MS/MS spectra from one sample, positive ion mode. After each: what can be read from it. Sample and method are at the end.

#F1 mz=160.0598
strong (>30%): 42.034 [C2H4N+] 56.050 [C3H6N+] 74.061 [C3H8NO+ (C3H2O3 lost)] 86.060 [C4H8NO+ (C2H2O3 lost)]
medium (5-30%): 45.034 60.045 [C2H6NO+] 88.040 [C3H6NO2+ (C3H4O2 lost)] 102.054 [C4H8NO2+ (C2H2O2 lost)] 114.055 [C5H8NO2+ (CH2O2 lost)] 132.066
weak (<5%): 44.049 [C2H6N+] 59.012 100.035
ID: The ion is C6H10NO4+. Likely class: Carboxylic acids and derivatives. RT 68.4 min.

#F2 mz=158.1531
strong (>30%): 41.039 [C3H5+] 46.029 [CH4NO+] 102.091 [C5H12NO+ (C4H8 lost)] 158.153 [C9H20NO+ precursor]
medium (5-30%): 57.070 [C4H9+] 81.070 [C6H9+ (C3H11NO lost)] 98.068
ID: Ion C9H20NO+, likely [M+H]+ of C9H19NO; structure open. Likely class: Carboxylic acids and derivatives. RT 129.5 min.

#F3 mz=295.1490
strong (>30%): 70.065 [C4H8N+] 116.071 [C5H10NO2+] 259.126
medium (5-30%): 45.044 46.044 72.082 73.030 84.043 85.030 114.056 115.085 127.037 128.071 [C6H10NO2+] 144.065 [C6H10NO3+] 160.061 [C6H10NO4+] 162.072 165.101 [C9H13N2O+] 169.097 [C8H13N2O2+] 178.080 211.106 241.117 [C11H17N2O4+ (3 H2O lost)] 242.103 [C11H16NO5+ (2 H2O + NH3 lost)] 260.121 295.150 [C11H23N2O7+ precursor]
weak (<5%): 81.031 116.100 146.077 154.081 196.030 198.108 215.133 245.086
ID: Ion C11H23N2O7+, likely [M+H]+ of C11H22N2O7; structure open. RT 71.3 min.

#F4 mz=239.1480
strong (>30%): 45.034 [C2H5O+]
medium (5-30%): 67.052 89.058 97.065 [C6H9O+] 177.111 [C8H17O4+ (C2H6O2 lost)] 179.144
weak (<5%): 107.086 133.086 [C6H13O3+]
ID: Ion C10H23O6+, likely [M+H]+ of C10H22O6; structure open. RT 76.8 min.
Candidates for C10H22O6 [M+H]+, with the chance of each: pentaethylene glycol, OCCOCCOCCOCCOCCO, p=0.49; something else, p=0.51

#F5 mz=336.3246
strong (>30%): 45.035 69.070 [C5H9+] 81.070 [C6H9+] 83.086 [C6H11+] 109.102 [C8H13+] 119.084 [C9H11+] 121.101 [C9H13+] 137.133 [C10H17+] 161.133 [C12H17+]
medium (5-30%): 55.054 [C4H7+] 57.031 57.071 67.052 71.085 [C5H11+] 79.056 95.084 [C7H11+] 97.063 97.101 [C7H13+] 101.059 111.079 114.092 115.072 123.117 [C9H15+] 135.115 137.093 147.118 149.131 179.140 180.136 203.144 236.167 263.239 264.175 273.997 319.132 319.289
ID: The ion is C22H42NO+. RT 129.0 min.

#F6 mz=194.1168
strong (>30%): 107.048 135.043 [C8H7O2+ (C3H9N lost)]
medium (5-30%): 136.044 194.118 [C11H16NO2+ precursor]
weak (<5%): 58.063 133.907 176.100
ID: The ion is C11H16NO2+. RT 91.9 min.

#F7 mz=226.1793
strong (>30%): 55.055 [C4H7+] 57.071 67.055 [C5H7+] 71.085 [C5H11+] 74.043 79.053 [C6H7+] 81.069 [C6H9+] 83.086 [C6H11+] 84.079 85.066 95.086 [C7H11+] 97.101 [C7H13+] 113.094 127.086 128.105 131.082 133.100
medium (5-30%): 42.033 [C2H4N+] 55.018 [C3H3O+] 100.113 107.086 [C8H11+] 121.090 125.092 125.885 142.119 163.144 184.079 209.153 [C13H21O2+ (NH3 lost)]
weak (<5%): 83.108 97.130 128.147
ID: The ion is C13H24NO2+. RT 128.8 min.

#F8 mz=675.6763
strong (>30%): 338.341 [C22H44NO+]
medium (5-30%): 321.314 [C22H41O+] 339.343
weak (<5%): 303.303
ID: The ion is C44H87N2O2+. Likely class: Fatty Acyls. RT 127.1 min.

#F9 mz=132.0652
strong (>30%): 42.034 [C2H4N+ (C3H6O3 lost)] 45.034 [C2H5O+ (C3H5NO2 lost)] 56.050 [C3H6N+ (C2H4O3 lost)] 60.045 [C2H6NO+ (C3H4O2 lost)] 74.060 [C3H8NO+ (C2H2O2 lost)]
medium (5-30%): 58.065 [C3H8N+ (C2H2O3 lost)] 62.929 86.060 [C4H8NO+ (CH2O2 lost)]
weak (<5%): 42.058 44.049 [C2H6N+ (C3H4O3 lost)] 45.059 86.096 88.039 132.065 [C5H10NO3+ precursor]
ID: The ion is C5H10NO3+. RT 72.2 min.

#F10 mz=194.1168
strong (>30%): 107.048 [C7H7O+ (C4H9NO lost)] 135.044 [C8H7O2+ (C3H9N lost)]
medium (5-30%): 58.063 59.072 135.117 [C10H15+ (CHNO2 lost)] 148.112 [C10H14N+ (CH2O2 lost)] 149.917 194.113
weak (<5%): 135.089
ID: The ion is C11H16NO2+. RT 93.9 min.
Candidates for C11H15NO2 [M+H]+, with the chance of each: 2-phenyl-2-(trimethylazaniumyl)acetate, C[N+](C)(C)C(C(=O)[O-])c1ccccc1, p=0.32; 2-phenyl-2-(propylamino)acetic acid, CCCNC(C(=O)O)c1ccccc1, p=0.06; something else, p=0.62

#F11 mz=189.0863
strong (>30%): 56.050 [C3H6N+] 102.055 [C4H8NO2+ (C3H5NO2 lost)]
medium (5-30%): 54.035 [C3H4N+] 58.066 [C3H8N+] 70.065 [C4H8N+] 74.059 [C3H8NO+] 85.076 [C4H9N2+]
weak (<5%): 99.090 104.057 114.055 116.069
ID: The ion is C7H13N2O4+. Likely class: Carboxylic acids and derivatives. May be an in-source fragment. RT 72.3 min.

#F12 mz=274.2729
strong (>30%): 88.076 274.273 [C16H36NO2+ precursor]
medium (5-30%): 41.039 [C3H5+] 57.069 [C4H9+] 67.054 [C5H7+] 97.062 256.262 [C16H34NO+ (H2O lost)]
weak (<5%): 71.085 [C5H11+] 97.083 106.084 211.132
ID: The ion is C16H36NO2+. Likely class: Fatty Acyls. RT 99.4 min.

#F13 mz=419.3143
strong (>30%): 57.071 [C4H9+] 71.086 [C5H11+] 85.101 [C6H13+] 149.023 [C8H5O3+]
medium (5-30%): 41.039 45.034 45.045 72.088 83.050 121.028 123.036 167.037 255.120 403.305
weak (<5%): 43.054 [C3H7+] 150.024 337.193
ID: Neutral formula C26H42O4 ([M+H]+); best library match Bis(3,5,5-trimethylhexyl) phthalate, SMILES CC(C)(C)CC(C)CCOC(=O)c1ccccc1C(=O)OCCC(C)CC(C)(C)C. Alternative with the same formula: Maxacalcitol (C=C1C(=CC=C2CCCC3(C)C2CCC3C(C)OCCC(C)(C)O)CC(O)CC1O). RT 127.7 min.

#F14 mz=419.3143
strong (>30%): 57.070 [C4H9+] 71.086 [C5H11+] 85.102 [C6H13+] 149.023 [C8H5O3+]
medium (5-30%): 43.055 [C3H7+]
weak (<5%): 72.090 86.104 150.026 167.035 [C8H7O4+]
ID: [M+H]+ of Bis(3,5,5-trimethylhexyl) phthalate (C26H42O4); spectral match. CC(CCOC(=O)c1ccccc1C(=O)OCCC(C)CC(C)(C)C)CC(C)(C)C Regioisomers cannot be ruled out by MS2. RT 127.1 min.

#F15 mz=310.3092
strong (>30%): 43.056 55.054 [C4H7+] 71.086 [C5H11+] 83.085 [C6H11+] 93.068 97.101 [C7H13+] 107.084 114.091 [C6H12NO+]
medium (5-30%): 43.018 [C2H3O+] 57.071 [C4H9+] 58.065 [C3H8N+] 58.072 67.055 69.070 [C5H9+] 81.070 [C6H9+] 84.033 86.060 [C4H8NO+] 95.084 [C7H11+] 97.066 100.073 107.051 109.100 135.117 [C10H15+] 137.132 [C10H17+] 139.109 149.132 [C11H17+] 152.108 156.138 [C9H18NO+] 160.118 193.195 [C14H25+] 237.126 268.148 275.268 293.223 293.279 310.312 [C20H40NO+ precursor]
ID: The ion is C20H40NO+. RT 129.1 min.

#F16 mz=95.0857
strong (>30%): 55.055 [C4H7+ (C3H4 lost)] 67.054 [C5H7+ (C2H4 lost)]
medium (5-30%): 41.038 [C3H5+ (C4H6 lost)] 67.039 68.049 93.068
weak (<5%): 66.022 77.037
ID: The ion is C7H11+. RT 130.3 min.

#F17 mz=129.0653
strong (>30%): 84.068 129.065 [C5H9N2O2+ precursor]
medium (5-30%): 44.050 [C2H6N+ (C3H3NO2 lost)] 56.050 [C3H6N+ (C2H3NO2 lost)] 72.045 [C3H6NO+ (C2H3NO lost)] 73.076 [C3H9N2+ (C2O2 lost)] 83.061 [C4H7N2+ (CH2O2 lost)] 102.056 [C4H8NO2+ (HCN lost)]
weak (<5%): 42.035 43.042 56.033 57.043 57.058 58.028 [C2H4NO+ (C3H5NO lost)] 58.064 67.043 68.050 [C4H6N+ (CH3NO2 lost)] 69.044 [C3H5N2+ (C2H4O2 lost)] 71.059 74.025 111.056
ID: Ion C5H9N2O2+, likely [M+H]+ of C5H8N2O2; structure open. Likely class: Carboxylic acids and derivatives. RT 72.3 min.
Candidates for C5H8N2O2 [M+H]+, with the chance of each: 2-(4,5-dihydroimidazol-1-yl)acetic acid, O=C(O)CN1C=NCC1 (in silico), p=0.13; 1,2,3,6-tetrahydropyrazine-5-carboxylic acid, O=C(O)C1=NCCNC1, p=0.05; 3-methyl-4,5-dihydroimidazole-4-carboxylic acid, CN1C=NCC1C(=O)O, p=0.04; 1-methyl-4,5-dihydroimidazole-4-carboxylic acid, CN1C=NC(C(=O)O)C1, p=0.04; something else, p=0.74

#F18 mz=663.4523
strong (>30%): 551.328 [C34H48O4P+] 607.390 [C38H56O4P+ (C4H8 lost)] 663.453 [C42H64O4P+ precursor]
medium (5-30%): 495.265 [C30H40O4P+] 552.327 608.395
weak (<5%): 327.076 [C18H16O4P+] 496.267
ID: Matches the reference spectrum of Tris(2,4-di-tert-butylphenyl)phosphate. Formula C42H63O4P, ion [M+H]+, structure CC(C)(C)c1ccc(OP(=O)(Oc2ccc(C(C)(C)C)cc2C(C)(C)C)Oc2ccc(C(C)(C)C)cc2C(C)(C)C)c(C(C)(C)C)c1. (Organic phosphoric acids and derivatives). RT 127.3 min.

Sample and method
Source: Homo sapiens
Mass spectrometer: 6545 Q-TOF LC/MS
Title: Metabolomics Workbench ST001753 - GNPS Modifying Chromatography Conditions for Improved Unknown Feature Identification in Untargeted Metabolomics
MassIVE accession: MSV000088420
